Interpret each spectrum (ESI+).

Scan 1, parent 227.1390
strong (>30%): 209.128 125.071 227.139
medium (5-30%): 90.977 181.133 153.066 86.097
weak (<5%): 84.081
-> Ion formula C11H19N2O3+; adduct and structure open. Class: Carboxylic acids and derivatives. Retention 2.2 min.
Annotated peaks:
- 84.081 C5H10N+
- 86.097 C5H12N+
- 125.071 C6H9N2O+
- 153.066 C7H9N2O2+ loss of C4H10O
- 181.133 C10H17N2O+ loss of CH2O2
- 209.128 C11H17N2O2+ loss of H2O
- 227.139 C11H19N2O3+ (precursor)

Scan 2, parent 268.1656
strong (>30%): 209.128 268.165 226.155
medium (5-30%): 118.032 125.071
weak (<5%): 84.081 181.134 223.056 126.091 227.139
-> C13H22N3O3+; most likely C13H21N3O3 as [M+H]+. No structure assigned. Retention 2.3 min.
Annotated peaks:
- 84.081 C5H10N+
- 125.071 C6H9N2O+
- 181.134 C10H17N2O+ loss of C3H5NO2
- 209.128 C11H17N2O2+ loss of C2H5NO
- 226.155 C11H20N3O2+ loss of C2H2O
- 268.165 C13H22N3O3+ (precursor)
Candidates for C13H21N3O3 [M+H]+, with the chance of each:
- 0.21 CC(=O)NCCCCC1NC(=O)C2CCCN2C1=O (in silico)
- 0.79 none of these

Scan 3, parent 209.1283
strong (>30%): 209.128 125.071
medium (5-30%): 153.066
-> Ion formula C11H17N2O2+; adduct and structure open. Retention 2.5 min.
Annotated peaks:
- 125.071 C6H9N2O+ loss of C5H8O
- 153.066 C7H9N2O2+ loss of C4H8
- 209.128 C11H17N2O2+ (precursor)

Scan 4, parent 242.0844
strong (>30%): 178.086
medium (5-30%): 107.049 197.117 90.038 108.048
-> C11H16NO3S+; most likely C11H15NO3S as [M+H]+. No structure assigned. Class: Benzene and substituted derivatives. Retention 2.0 min.
Annotated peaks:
- 90.038 C3H8NS+
- 107.049 C7H7O+
- 108.048 C3H10NOS+
- 178.086 C10H12NO2+ loss of CH4OS
Candidates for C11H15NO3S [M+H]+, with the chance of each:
- 0.16 CS(=O)CCNC(=O)Cc1ccc(O)cc1 (in silico)
- 0.03 2-(3-hydroxyphenyl)-N-(2-methylsulfinylethyl)acetamide, CS(=O)CCNC(=O)Cc1cccc(O)c1
- 0.81 none of these

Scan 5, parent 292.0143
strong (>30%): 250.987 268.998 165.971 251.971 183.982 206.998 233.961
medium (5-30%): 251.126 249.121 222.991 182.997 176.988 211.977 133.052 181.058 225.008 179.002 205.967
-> Unassigned. Retention 2.5 min.

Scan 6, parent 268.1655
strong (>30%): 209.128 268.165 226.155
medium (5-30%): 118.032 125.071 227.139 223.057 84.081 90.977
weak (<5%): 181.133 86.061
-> C13H22N3O3+; most likely C13H21N3O3 as [M+H]+. No structure assigned. Retention 2.2 min.
Annotated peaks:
- 84.081 C5H10N+
- 125.071 C6H9N2O+
- 209.128 C11H17N2O2+ loss of C2H5NO
- 226.155 C11H20N3O2+ loss of C2H2O
- 227.139 C11H19N2O3+ loss of C2H3N
- 268.165 C13H22N3O3+ (precursor)
Candidates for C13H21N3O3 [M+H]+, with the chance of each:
- 0.21 CC(=O)NCCCCC1NC(=O)C2CCCN2C1=O (in silico)
- 0.79 none of these

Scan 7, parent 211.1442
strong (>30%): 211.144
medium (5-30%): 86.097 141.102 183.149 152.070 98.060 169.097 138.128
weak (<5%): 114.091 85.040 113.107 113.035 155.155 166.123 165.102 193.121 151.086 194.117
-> Ion formula C11H19N2O2+; adduct and structure open. Retention 1.9 min.
Annotated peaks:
- 85.040 C3H5N2O+
- 86.097 C5H12N+
- 98.060 C5H8NO+
- 113.035 C4H5N2O2+ loss of C7H14
- 113.107 C6H13N2+ loss of C5H6O2
- 114.091 C6H12NO+ loss of C5H7NO
- 138.128 C9H16N+ loss of C2H3NO2
- 141.102 C7H13N2O+ loss of C4H6O
- 151.086 C8H11N2O+ loss of C3H8O
- 152.070 C8H10NO2+ loss of C3H9N
- 155.155 C9H19N2+ loss of C2O2
- 165.102 C9H13N2O+ loss of C2H6O
- 166.123 C10H16NO+ loss of CH3NO
- 169.097 C8H13N2O2+ loss of C3H6
- 183.149 C10H19N2O+ loss of CO
- 194.117 C11H16NO2+ loss of NH3
- 211.144 C11H19N2O2+ (precursor)

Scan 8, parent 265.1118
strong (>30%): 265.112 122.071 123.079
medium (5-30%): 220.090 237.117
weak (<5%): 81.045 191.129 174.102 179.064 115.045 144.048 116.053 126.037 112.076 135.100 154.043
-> Ion formula C12H17N4OS+; adduct and structure open. Retention 2.0 min.
Annotated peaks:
- 81.045 C4H5N2+
- 116.053 C5H10NS+
- 122.071 C6H8N3+
- 123.079 C6H9N3+•
- 144.048 C6H10NOS+
- 174.102 C10H12N3+ loss of C2H5NOS
- 179.064 C9H11N2S+ loss of C3H6N2O
- 191.129 C10H15N4+ loss of C2H2OS
- 220.090 C11H14N3S+ loss of CH3NO
- 237.117 C11H17N4S+ loss of CO
- 265.112 C12H17N4OS+ (precursor)

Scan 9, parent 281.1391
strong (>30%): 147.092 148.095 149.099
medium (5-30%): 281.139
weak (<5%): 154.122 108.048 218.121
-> Unknown. Retention 2.2 min.

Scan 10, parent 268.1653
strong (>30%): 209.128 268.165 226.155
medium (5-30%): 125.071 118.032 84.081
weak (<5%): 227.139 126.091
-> C13H22N3O3+; most likely C13H21N3O3 as [M+H]+. No structure assigned. Retention 2.4 min.
Annotated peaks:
- 84.081 C5H10N+
- 125.071 C6H9N2O+
- 209.128 C11H17N2O2+ loss of C2H5NO
- 226.155 C11H20N3O2+ loss of C2H2O
- 227.139 C11H19N2O3+ loss of C2H3N
- 268.165 C13H22N3O3+ (precursor)
Candidates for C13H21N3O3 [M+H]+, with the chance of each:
- 0.21 CC(=O)NCCCCC1NC(=O)C2CCCN2C1=O (in silico)
- 0.79 none of these

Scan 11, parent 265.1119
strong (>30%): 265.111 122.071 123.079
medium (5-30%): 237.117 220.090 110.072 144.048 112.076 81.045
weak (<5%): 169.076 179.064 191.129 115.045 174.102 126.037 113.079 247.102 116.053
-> Ion formula C12H17N4OS+; adduct and structure open. Retention 2.3 min.
Annotated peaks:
- 81.045 C4H5N2+
- 110.072 C5H8N3+
- 112.076 C6H10NO+
- 116.053 C5H10NS+
- 122.071 C6H8N3+
- 123.079 C6H9N3+•
- 126.037 C6H8NS+
- 144.048 C6H10NOS+
- 169.076 C11H9N2+ loss of CH8N2OS
- 174.102 C10H12N3+ loss of C2H5NOS
- 179.064 C9H11N2S+ loss of C3H6N2O
- 191.129 C10H15N4+ loss of C2H2OS
- 220.090 C11H14N3S+ loss of CH3NO
- 237.117 C11H17N4S+ loss of CO
- 247.102 C12H15N4S+ loss of H2O
- 265.111 C12H17N4OS+ (precursor)

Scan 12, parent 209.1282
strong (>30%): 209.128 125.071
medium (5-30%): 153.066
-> Ion formula C11H17N2O2+; adduct and structure open. Retention 2.4 min.
Annotated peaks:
- 125.071 C6H9N2O+ loss of C5H8O
- 153.066 C7H9N2O2+ loss of C4H8
- 209.128 C11H17N2O2+ (precursor)

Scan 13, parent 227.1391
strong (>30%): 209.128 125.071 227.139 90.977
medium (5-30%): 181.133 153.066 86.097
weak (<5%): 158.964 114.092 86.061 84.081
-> C11H19N2O3+; most likely C11H18N2O3 as [M+H]+. No structure assigned. Class: Carboxylic acids and derivatives. Retention 2.1 min.
Annotated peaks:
- 84.081 C5H10N+
- 86.061 C4H8NO+
- 86.097 C5H12N+
- 114.092 C6H12NO+
- 125.071 C6H9N2O+
- 153.066 C7H9N2O2+ loss of C4H10O
- 181.133 C10H17N2O+ loss of CH2O2
- 209.128 C11H17N2O2+ loss of H2O
- 227.139 C11H19N2O3+ (precursor)
Candidates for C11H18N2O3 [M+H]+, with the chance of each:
- 0.49 cyclo(2-Hydroxy-Pro-Leu), CC(C)CC1NC(=O)C2(O)CCCN2C1=O
- 0.07 CCC(C)C1NC(=O)C2CCC(O)N2C1=O
- 0.04 CC(C)CC1NC(=O)C2C(O)CCN2C1=O
- 0.04 CCC(C)C1NC(=O)C2C(O)CCN2C1=O
- 0.36 none of these

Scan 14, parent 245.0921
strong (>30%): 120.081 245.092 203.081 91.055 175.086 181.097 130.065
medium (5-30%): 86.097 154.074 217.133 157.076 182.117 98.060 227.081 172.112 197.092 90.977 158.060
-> Ion formula probably C13H13N2O3+. Retention 2.4 min.
Annotated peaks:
- 91.055 C7H7+
- 98.060 C5H8NO+
- 120.081 C8H10N+
- 130.065 C9H8N+
- 154.074 C7H10N2O2+•
- 157.076 C10H9N2+ loss of C3H4O3
- 158.060 C10H8NO+ loss of C3H5NO2
- 175.086 C10H11N2O+ loss of C3H2O2
- 203.081 C11H11N2O2+ loss of C2H2O
- 227.081 C13H11N2O2+ loss of H2O
- 245.092 C13H13N2O3+ (precursor)
Candidates, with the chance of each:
- 0.25 O=C(O)CC1NC(=O)C(Cc2ccccc2)NC1=O as [M+H-H2O]+
- 0.04 1-acetyl-3-benzylidenepiperazine-2,5-dione, CC(=O)N1CC(=O)NC(=Cc2ccccc2)C1=O as [M+H]+
- 0.71 none of these

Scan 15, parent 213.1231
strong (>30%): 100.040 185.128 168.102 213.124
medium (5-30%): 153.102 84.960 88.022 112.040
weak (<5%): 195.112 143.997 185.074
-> Ion formula C10H17N2O3+; adduct and structure open. Retention 2.6 min.
Annotated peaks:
- 100.040 C4H6NO2+
- 112.040 C5H6NO2+
- 153.102 C8H13N2O+ loss of C2H4O2
- 168.102 C9H14NO2+ loss of CH3NO
- 185.128 C9H17N2O2+ loss of CO
- 213.124 C10H17N2O3+ (precursor)

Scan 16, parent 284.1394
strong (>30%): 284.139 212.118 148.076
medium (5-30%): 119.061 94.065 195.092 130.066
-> Ion formula C16H18N3O2+; adduct and structure open. Retention 2.4 min.
Annotated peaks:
- 94.065 C6H8N+
- 119.061 C7H7N2+
- 130.066 C9H8N+
- 148.076 C9H10NO+
- 195.092 C13H11N2+ loss of C3H7NO2
- 212.118 C13H14N3+ loss of C3H4O2
- 284.139 C16H18N3O2+ (precursor)

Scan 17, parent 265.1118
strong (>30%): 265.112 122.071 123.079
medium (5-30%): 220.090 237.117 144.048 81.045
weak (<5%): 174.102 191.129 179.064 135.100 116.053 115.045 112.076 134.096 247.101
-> Ion formula C12H17N4OS+; adduct and structure open. Retention 2.1 min.
Annotated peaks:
- 81.045 C4H5N2+
- 112.076 C6H10NO+
- 116.053 C5H10NS+
- 122.071 C6H8N3+
- 123.079 C6H9N3+•
- 134.096 C9H12N+
- 144.048 C6H10NOS+
- 174.102 C10H12N3+ loss of C2H5NOS
- 179.064 C9H11N2S+ loss of C3H6N2O
- 191.129 C10H15N4+ loss of C2H2OS
- 220.090 C11H14N3S+ loss of CH3NO
- 237.117 C11H17N4S+ loss of CO
- 265.112 C12H17N4OS+ (precursor)

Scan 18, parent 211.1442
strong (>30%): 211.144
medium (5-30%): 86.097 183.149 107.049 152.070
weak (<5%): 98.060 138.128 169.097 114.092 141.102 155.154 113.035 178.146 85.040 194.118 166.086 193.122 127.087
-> Ion formula C11H19N2O2+; adduct and structure open. Retention 2.1 min.
Annotated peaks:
- 85.040 C3H5N2O+
- 86.097 C5H12N+
- 98.060 C5H8NO+
- 107.049 C7H7O+
- 113.035 C4H5N2O2+ loss of C7H14
- 114.092 C6H12NO+ loss of C5H7NO
- 127.087 C6H11N2O+ loss of C5H8O
- 138.128 C9H16N+ loss of C2H3NO2
- 141.102 C7H13N2O+ loss of C4H6O
- 152.070 C8H10NO2+ loss of C3H9N
- 155.154 C9H19N2+ loss of C2O2
- 166.086 C9H12NO2+ loss of C2H7N
- 169.097 C8H13N2O2+ loss of C3H6
- 183.149 C10H19N2O+ loss of CO
- 194.118 C11H16NO2+ loss of NH3
- 211.144 C11H19N2O2+ (precursor)

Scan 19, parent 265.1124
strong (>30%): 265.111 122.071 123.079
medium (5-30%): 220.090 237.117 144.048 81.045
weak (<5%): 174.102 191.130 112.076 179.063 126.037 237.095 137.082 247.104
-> Ion formula C12H17N4OS+; adduct and structure open. Retention 2.2 min.
Annotated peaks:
- 81.045 C4H5N2+
- 122.071 C6H8N3+
- 123.079 C6H9N3+•
- 144.048 C6H10NOS+
- 174.102 C10H12N3+ loss of C2H5NOS
- 191.130 C10H15N4+ loss of C2H2OS
- 220.090 C11H14N3S+ loss of CH3NO
- 237.117 C11H17N4S+ loss of CO
- 265.111 C12H17N4OS+ (precursor)

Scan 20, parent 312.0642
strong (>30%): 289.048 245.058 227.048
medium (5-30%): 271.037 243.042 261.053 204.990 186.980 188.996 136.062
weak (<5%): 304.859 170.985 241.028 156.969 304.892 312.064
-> No annotation. Retention 2.0 min.

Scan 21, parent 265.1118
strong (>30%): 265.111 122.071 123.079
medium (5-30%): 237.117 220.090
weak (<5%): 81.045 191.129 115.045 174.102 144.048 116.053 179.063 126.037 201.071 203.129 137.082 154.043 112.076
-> Ion formula C12H17N4OS+; adduct and structure open. Retention 2.0 min.
Annotated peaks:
- 81.045 C4H5N2+
- 116.053 C5H10NS+
- 122.071 C6H8N3+
- 123.079 C6H9N3+•
- 126.037 C6H8NS+
- 144.048 C6H10NOS+
- 174.102 C10H12N3+ loss of C2H5NOS
- 191.129 C10H15N4+ loss of C2H2OS
- 220.090 C11H14N3S+ loss of CH3NO
- 237.117 C11H17N4S+ loss of CO
- 265.111 C12H17N4OS+ (precursor)

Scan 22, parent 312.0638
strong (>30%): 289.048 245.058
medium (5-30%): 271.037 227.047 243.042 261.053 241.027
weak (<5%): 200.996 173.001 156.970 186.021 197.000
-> No annotation. Retention 2.3 min.

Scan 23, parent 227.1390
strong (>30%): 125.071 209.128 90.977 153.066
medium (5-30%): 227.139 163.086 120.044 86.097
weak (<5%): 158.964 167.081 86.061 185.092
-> C11H19N2O3+; most likely C11H18N2O3 as [M+H]+. No structure assigned. Retention 2.0 min.
Annotated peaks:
- 86.097 C5H12N+
- 120.044 C7H6NO+
- 125.071 C6H9N2O+
- 153.066 C7H9N2O2+ loss of C4H10O
- 163.086 C9H11N2O+ loss of C2H8O2
- 167.081 C8H11N2O2+ loss of C3H8O
- 209.128 C11H17N2O2+ loss of H2O
- 227.139 C11H19N2O3+ (precursor)
Candidates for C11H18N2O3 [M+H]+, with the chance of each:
- 0.49 cyclo(2-Hydroxy-Pro-Leu), CC(C)CC1NC(=O)C2(O)CCCN2C1=O
- 0.07 CCC(C)C1NC(=O)C2CCC(O)N2C1=O
- 0.04 CC(C)CC1NC(=O)C2C(O)CCN2C1=O
- 0.04 CCC(C)C1NC(=O)C2C(O)CCN2C1=O
- 0.36 none of these

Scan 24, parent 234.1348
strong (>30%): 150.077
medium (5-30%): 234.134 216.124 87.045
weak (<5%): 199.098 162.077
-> C11H16N5O+; most likely C11H15N5O as [M+H]+. No structure assigned. Retention 2.4 min.
Annotated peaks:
- 150.077 C6H8N5+ loss of C5H8O
- 199.098 C11H11N4+ loss of H2O + NH3
- 216.124 C11H14N5+ loss of H2O
- 234.134 C11H16N5O+ (precursor)
Candidates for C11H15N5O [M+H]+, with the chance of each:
- 0.30 2-methyl-4-[(9-methylpurin-6-yl)amino]but-2-en-1-ol, CC(=CCNc1ncnc2c1ncn2C)CO
- 0.04 2-methyl-4-[(7-methylpurin-6-yl)amino]but-2-en-1-ol, CC(=CCNc1ncnc2ncn(C)c12)CO
- 0.04 CC(=CCNc1ncn(C)c2ncnc1-2)CO (in silico)
- 0.03 CC(=CCN(C)c1ncnc2nc[nH]c12)CO (in silico)
- 0.59 none of these

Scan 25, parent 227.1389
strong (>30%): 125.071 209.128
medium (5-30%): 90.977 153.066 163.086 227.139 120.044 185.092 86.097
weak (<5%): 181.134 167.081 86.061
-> C11H19N2O3+; most likely C11H18N2O3 as [M+H]+. No structure assigned. Retention 1.9 min.
Annotated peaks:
- 86.097 C5H12N+
- 120.044 C7H6NO+
- 125.071 C6H9N2O+
- 153.066 C7H9N2O2+ loss of C4H10O
- 163.086 C9H11N2O+ loss of C2H8O2
- 185.092 C8H13N2O3+ loss of C3H6
- 209.128 C11H17N2O2+ loss of H2O
- 227.139 C11H19N2O3+ (precursor)
Candidates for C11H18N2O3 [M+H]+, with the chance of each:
- 0.49 cyclo(2-Hydroxy-Pro-Leu), CC(C)CC1NC(=O)C2(O)CCCN2C1=O
- 0.07 CCC(C)C1NC(=O)C2CCC(O)N2C1=O
- 0.04 CC(C)CC1NC(=O)C2C(O)CCN2C1=O
- 0.04 CCC(C)C1NC(=O)C2C(O)CCN2C1=O
- 0.36 none of these

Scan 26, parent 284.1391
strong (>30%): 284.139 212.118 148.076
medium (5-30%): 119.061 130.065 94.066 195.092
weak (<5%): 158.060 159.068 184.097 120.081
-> Ion formula C16H18N3O2+; adduct and structure open. Retention 2.2 min.
Annotated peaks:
- 94.066 C6H8N+
- 119.061 C7H7N2+
- 130.065 C9H8N+
- 148.076 C9H10NO+
- 158.060 C10H8NO+
- 195.092 C13H11N2+ loss of C3H7NO2
- 212.118 C13H14N3+ loss of C3H4O2
- 284.139 C16H18N3O2+ (precursor)

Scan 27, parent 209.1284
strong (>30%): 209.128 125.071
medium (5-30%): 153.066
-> Ion formula C11H17N2O2+; adduct and structure open. Retention 2.6 min.
Annotated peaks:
- 125.071 C6H9N2O+ loss of C5H8O
- 153.066 C7H9N2O2+ loss of C4H8
- 209.128 C11H17N2O2+ (precursor)

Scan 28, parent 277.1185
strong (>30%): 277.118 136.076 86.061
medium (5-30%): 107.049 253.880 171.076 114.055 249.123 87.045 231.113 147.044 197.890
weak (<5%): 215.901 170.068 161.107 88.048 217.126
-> Ion formula C14H17N2O4+; adduct and structure open. Retention 2.0 min.
Annotated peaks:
- 86.061 C4H8NO+
- 87.045 C4H7O2+
- 107.049 C7H7O+
- 114.055 C5H8NO2+
- 136.076 C8H10NO+
- 147.044 C9H7O2+
- 161.107 C10H13N2+
- 171.076 C7H11N2O3+
- 231.113 C13H15N2O2+ loss of CH2O2
- 249.123 C13H17N2O3+ loss of CO
- 277.118 C14H17N2O4+ (precursor)

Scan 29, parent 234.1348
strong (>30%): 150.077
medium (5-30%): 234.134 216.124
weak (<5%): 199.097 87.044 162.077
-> C11H16N5O+; most likely C11H15N5O as [M+H]+. No structure assigned. Retention 2.5 min.
Annotated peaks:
- 150.077 C6H8N5+ loss of C5H8O
- 199.097 C11H11N4+ loss of H2O + NH3
- 216.124 C11H14N5+ loss of H2O
- 234.134 C11H16N5O+ (precursor)
Candidates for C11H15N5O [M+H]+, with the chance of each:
- 0.30 2-methyl-4-[(9-methylpurin-6-yl)amino]but-2-en-1-ol, CC(=CCNc1ncnc2c1ncn2C)CO
- 0.04 2-methyl-4-[(7-methylpurin-6-yl)amino]but-2-en-1-ol, CC(=CCNc1ncnc2ncn(C)c12)CO
- 0.04 CC(=CCNc1ncn(C)c2ncnc1-2)CO (in silico)
- 0.03 CC(=CCN(C)c1ncnc2nc[nH]c12)CO (in silico)
- 0.59 none of these

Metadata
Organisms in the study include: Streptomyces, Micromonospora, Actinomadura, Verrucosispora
MS platform: Q Exactive
Medium: medium A1
Method: Q Exactive, C18, positive mode
Extract: ethyl acetate
Time: 7 days
Strain: PTE-023
Material: bacterial culture crude extract
Dataset: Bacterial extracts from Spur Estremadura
Tags: Spur Estremadura, Bacteria, Marine bacteria
Accession: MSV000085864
